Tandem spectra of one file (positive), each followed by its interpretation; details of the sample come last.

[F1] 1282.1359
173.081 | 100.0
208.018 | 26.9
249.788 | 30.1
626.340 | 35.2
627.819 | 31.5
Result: No annotation. tR 14.4 min. CE 30.

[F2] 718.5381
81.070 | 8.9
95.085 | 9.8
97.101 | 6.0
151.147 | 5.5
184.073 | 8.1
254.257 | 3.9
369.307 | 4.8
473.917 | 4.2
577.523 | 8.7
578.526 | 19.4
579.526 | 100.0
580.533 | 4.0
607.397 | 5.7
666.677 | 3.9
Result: Composition C39H77NO8P+; not identified further. Likely class: Glycerophospholipids. Confidence 0.98. tR 14.3 min. CE 30.
Fragment ions: m/z 578.526 C33H73NO4P+; m/z 184.073 C5H15NO4P+; m/z 151.147 C11H19+; m/z 97.101 C7H13+; m/z 95.085 C7H11+; m/z 81.070 C6H9+

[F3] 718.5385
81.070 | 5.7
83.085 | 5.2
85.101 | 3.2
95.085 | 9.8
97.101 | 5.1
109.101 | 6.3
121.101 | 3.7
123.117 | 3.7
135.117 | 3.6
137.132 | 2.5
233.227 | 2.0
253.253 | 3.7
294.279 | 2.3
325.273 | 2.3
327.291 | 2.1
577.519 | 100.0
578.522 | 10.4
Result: Lipid: PE 34:1 (C39H76NO8P, [M+H]+). tR 14.3 min. CE 30.
Fragment ions: m/z 577.519 C37H69O4+; m/z 109.101 C8H13+; m/z 97.101 C7H13+; m/z 95.085 C7H11+; m/z 83.085 C6H11+; m/z 81.070 C6H9+

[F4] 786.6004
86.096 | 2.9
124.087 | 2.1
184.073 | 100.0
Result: phosphatidylcholine; PC 36:2; C44H84NO8P; [M+H]+. tR 14.3 min. CE 30.
Fragment ions: m/z 184.073 C5H15NO4P+

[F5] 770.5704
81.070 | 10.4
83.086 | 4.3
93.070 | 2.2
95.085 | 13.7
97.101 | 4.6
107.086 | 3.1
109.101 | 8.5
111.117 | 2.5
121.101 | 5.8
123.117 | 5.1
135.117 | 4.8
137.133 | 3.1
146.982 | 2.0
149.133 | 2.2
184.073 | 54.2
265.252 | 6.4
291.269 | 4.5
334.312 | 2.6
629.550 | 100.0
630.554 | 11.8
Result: Composition C43H81NO8P+; not identified further. Likely class: Glycerophospholipids. Confidence 1.00. tR 14.3 min. CE 30.
Fragment ions: m/z 629.550 C41H73O4+; m/z 291.269 C20H35O+; m/z 265.252 C18H33O+; m/z 184.073 C5H15NO4P+; m/z 135.117 C10H15+; m/z 123.117 C9H15+; m/z 121.101 C9H13+; m/z 109.101 C8H13+; m/z 97.101 C7H13+; m/z 95.085 C7H11+; m/z 83.086 C6H11+; m/z 81.070 C6H9+

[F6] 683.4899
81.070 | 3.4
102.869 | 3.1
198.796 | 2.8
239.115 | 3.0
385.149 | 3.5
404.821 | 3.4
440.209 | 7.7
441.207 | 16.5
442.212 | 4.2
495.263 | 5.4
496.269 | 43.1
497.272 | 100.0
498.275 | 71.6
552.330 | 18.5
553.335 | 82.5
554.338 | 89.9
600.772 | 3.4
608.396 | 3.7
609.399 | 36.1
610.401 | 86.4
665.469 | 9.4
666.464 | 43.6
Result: Unknown. tR 14.3 min. CE 30.

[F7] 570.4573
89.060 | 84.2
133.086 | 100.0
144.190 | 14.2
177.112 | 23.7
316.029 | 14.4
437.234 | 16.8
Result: Ion C29H64NO9+, likely [M+NH4]+ of C29H60O9; structure open. Likely class: Organooxygen compounds. Confidence 0.92. tR 14.3 min. CE 30.
Structure candidates for C29H60O9 [M+NH4]+, most likely first: CCCCCCCCCCCC(C)OCCOCCOCCOCCOCCOCCOCCOCCO 0.26; CCCCCCCCCCCCCOCCOCCOCCOCCOCCOCCOCCOCCO 0.14; CCCCCCCCCCC(CC)OCCOCCOCCOCCOCCOCCOCCOCCO (in silico) 0.04; CCCCCCC(CCCCCC)OCCOCCOCCOCCOCCOCCOCCOCCO (in silico) 0.03; something else 0.53
Fragment ions: m/z 177.112 C8H17O4+; m/z 133.086 C6H13O3+; m/z 89.060 C4H9O2+

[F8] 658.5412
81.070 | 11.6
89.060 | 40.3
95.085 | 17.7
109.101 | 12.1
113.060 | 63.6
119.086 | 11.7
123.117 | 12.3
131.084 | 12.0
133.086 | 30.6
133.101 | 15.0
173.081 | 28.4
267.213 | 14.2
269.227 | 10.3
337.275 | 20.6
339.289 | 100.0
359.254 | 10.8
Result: Ion C41H72NO5+, likely [M+NH4]+ of C41H68O5; structure open. Likely class: Glycerolipids. Confidence 0.94. tR 14.3 min. CE 30.
Fragment ions: m/z 339.289 C21H39O3+; m/z 173.081 C8H13O4+; m/z 133.101 C10H13+; m/z 131.084 C10H11+; m/z 123.117 C9H15+; m/z 119.086 C9H11+; m/z 113.060 C6H9O2+; m/z 109.101 C8H13+; m/z 95.085 C7H11+; m/z 81.070 C6H9+

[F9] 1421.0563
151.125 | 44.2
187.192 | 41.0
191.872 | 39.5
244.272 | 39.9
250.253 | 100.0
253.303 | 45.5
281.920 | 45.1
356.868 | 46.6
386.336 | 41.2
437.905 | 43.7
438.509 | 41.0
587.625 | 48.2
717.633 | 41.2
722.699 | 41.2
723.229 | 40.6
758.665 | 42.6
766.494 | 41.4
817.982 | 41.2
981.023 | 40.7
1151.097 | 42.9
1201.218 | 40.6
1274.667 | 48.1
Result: Not annotated. tR 14.3 min. CE 30.

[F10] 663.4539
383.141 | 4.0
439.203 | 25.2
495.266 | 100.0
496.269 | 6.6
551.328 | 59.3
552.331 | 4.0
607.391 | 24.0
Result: Putatively Tris(2,4-di-tert-butylphenyl)phosphate (C42H63O4P, [M+H]+): CC(C)(C)c1ccc(OP(=O)(Oc2ccc(C(C)(C)C)cc2C(C)(C)C)Oc2ccc(C(C)(C)C)cc2C(C)(C)C)c(C(C)(C)C)c1. (Organic acids and derivatives / Organic phosphoric acids and derivatives). tR 14.4 min. CE 30.
Fragment ions: m/z 607.391 C38H56O4P+; m/z 551.328 C34H48O4P+; m/z 495.266 C30H40O4P+; m/z 439.203 C26H32O4P+; m/z 383.141 C22H24O4P+

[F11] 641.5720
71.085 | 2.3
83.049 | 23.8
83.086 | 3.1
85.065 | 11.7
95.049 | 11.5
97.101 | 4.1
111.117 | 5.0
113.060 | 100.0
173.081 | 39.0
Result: Best ion formula, uncertain: C39H77O6+. Confidence 0.61. tR 14.3 min. CE 30.
Fragment ions: m/z 173.081 C8H13O4+; m/z 113.060 C6H9O2+; m/z 111.117 C8H15+; m/z 97.101 C7H13+; m/z 95.049 C6H7O+; m/z 85.065 C5H9O+; m/z 83.049 C5H7O+

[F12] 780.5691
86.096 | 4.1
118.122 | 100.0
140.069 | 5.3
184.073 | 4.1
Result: Not annotated. tR 14.4 min. CE 30.

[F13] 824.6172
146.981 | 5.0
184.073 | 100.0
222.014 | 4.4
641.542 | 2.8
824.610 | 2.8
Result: Best ion formula, uncertain: C47H87NO8P+. tR 14.4 min. CE 30.
Fragment ions: m/z 824.610 precursor; m/z 184.073 C5H15NO4P+

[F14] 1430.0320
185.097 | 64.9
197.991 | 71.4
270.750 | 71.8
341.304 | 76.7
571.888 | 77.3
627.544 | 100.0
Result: No confident match or formula. tR 14.3 min. CE 30.

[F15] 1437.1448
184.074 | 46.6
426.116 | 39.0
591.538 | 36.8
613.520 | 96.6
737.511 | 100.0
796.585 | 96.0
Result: No confident match or formula. tR 14.4 min. CE 30.

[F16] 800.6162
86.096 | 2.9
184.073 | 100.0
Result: Ion C45H87NO8P+, likely [M+H]+ of C45H86NO8P; structure open. Likely class: Glycerophospholipids. Confidence 0.98. tR 14.4 min. CE 30.
Fragment ions: m/z 184.073 C5H15NO4P+

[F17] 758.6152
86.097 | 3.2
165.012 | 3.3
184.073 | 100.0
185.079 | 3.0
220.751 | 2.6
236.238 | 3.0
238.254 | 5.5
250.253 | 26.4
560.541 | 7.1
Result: No annotation. tR 14.3 min. CE 30.

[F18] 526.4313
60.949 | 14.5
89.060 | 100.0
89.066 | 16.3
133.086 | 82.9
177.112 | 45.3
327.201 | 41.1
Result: Ion C27H60NO8+, likely [M+NH4]+ of C27H56O8; structure open. Likely class: Organooxygen compounds. Confidence 0.97. tR 14.3 min. CE 30.
Structure candidates for C27H56O8 [M+NH4]+, most likely first: CCCCCCCCCCCCCOCCOCCOCCOCCOCCOCCOCCO 0.19; CCCCCCCCCCCC(C)OCCOCCOCCOCCOCCOCCOCCO (in silico) 0.10; something else 0.71
Fragment ions: m/z 327.201 C14H31O8+

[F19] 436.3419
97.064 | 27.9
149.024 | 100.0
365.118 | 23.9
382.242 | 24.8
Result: Composition C26H46NO4+; not identified further. Likely class: Benzene and substituted derivatives. Confidence 0.96. tR 14.3 min. CE 30.
Fragment ions: m/z 149.024 C8H5O3+; m/z 97.064 C6H9O+

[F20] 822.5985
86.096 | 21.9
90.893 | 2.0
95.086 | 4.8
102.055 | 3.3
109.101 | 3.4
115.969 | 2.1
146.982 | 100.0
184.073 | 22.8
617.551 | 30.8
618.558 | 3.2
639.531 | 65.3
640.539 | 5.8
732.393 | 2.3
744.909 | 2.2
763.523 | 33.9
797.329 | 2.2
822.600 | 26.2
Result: Best ion formula, uncertain: C45H86NNaO8P+. tR 14.4 min. CE 30.
Fragment ions: m/z 822.600 precursor; m/z 763.523 C42H77NaO8P+; m/z 640.539 C36H76NNaO4P+; m/z 617.551 C40H73O4+; m/z 146.982 C2H5NaO4P+; m/z 95.086 C7H11+; m/z 86.096 C5H12N+

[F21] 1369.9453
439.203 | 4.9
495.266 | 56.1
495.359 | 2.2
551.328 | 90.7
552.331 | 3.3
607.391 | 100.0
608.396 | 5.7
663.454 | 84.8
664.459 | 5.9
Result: No annotation. tR 14.3 min. CE 30.

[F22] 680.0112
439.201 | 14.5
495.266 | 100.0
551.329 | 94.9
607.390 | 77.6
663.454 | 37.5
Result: Not annotated. tR 14.3 min. CE 30.

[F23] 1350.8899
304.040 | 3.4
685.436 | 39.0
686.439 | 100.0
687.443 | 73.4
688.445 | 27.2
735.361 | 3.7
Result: Unassigned. tR 14.3 min. CE 30.

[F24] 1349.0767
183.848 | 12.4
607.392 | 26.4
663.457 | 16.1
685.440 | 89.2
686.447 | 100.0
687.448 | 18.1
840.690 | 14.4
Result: No confident match or formula. tR 14.4 min. CE 30.

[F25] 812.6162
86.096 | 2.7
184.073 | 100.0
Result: Lipid PC 38:3 (C46H86NO8P, [M+H]+); chains and positions are not fixed. Confidence 0.96. tR 14.3 min. CE 30.
Fragment ions: m/z 184.073 C5H15NO4P+

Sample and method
Organism: Caenorhabditis elegans
Instrument: Thermo Orbitrap ID-X Tribrid
Material: whole worms (day 1 adults)
Medium: NGM plates with OP50, 51 mM NaCl
Time: day 1 adult
Genotype: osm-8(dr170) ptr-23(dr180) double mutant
Method: positive mode lipidomics, C18
Sample: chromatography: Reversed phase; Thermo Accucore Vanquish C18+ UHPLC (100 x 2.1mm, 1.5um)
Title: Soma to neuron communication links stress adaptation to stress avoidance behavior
